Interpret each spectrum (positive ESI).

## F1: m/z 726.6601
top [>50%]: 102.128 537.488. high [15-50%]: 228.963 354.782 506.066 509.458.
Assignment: The ion is C44H88NO6+. Class: Glycerolipids. RT 19.6 min. Collision energy 23.

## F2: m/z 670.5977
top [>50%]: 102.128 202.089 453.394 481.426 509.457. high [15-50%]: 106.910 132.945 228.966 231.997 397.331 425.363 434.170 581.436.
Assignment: The ion is C40H80NO6+. RT 19.6 min. Collision energy 23.

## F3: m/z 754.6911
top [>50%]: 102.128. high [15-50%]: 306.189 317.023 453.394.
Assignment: The ion is C46H92NO6+. RT 19.6 min. Collision energy 23.

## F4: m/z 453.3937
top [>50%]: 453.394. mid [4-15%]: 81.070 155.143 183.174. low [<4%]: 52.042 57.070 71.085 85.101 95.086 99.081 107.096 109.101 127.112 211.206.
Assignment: The ion is C28H53O4+. Possibly formed in the source. RT 19.6 min. Collision energy 23.

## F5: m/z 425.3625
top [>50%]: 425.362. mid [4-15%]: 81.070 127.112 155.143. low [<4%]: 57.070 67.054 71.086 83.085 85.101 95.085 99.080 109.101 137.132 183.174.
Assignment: The ion is C26H49O4+. Possibly formed in the source. RT 19.6 min. Collision energy 23.

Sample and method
Organism: Homo sapiens
Instrument: Thermo Orbitrap Exploris 240
Preparation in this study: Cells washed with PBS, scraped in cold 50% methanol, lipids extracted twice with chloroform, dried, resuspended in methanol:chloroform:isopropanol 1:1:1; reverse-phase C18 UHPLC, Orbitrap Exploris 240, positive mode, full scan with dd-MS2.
Treatment: mock infection
Material: cultured fibroblast cells
Time: 72 hours post infection
Strain: HFF-hTERT fibroblasts
Project: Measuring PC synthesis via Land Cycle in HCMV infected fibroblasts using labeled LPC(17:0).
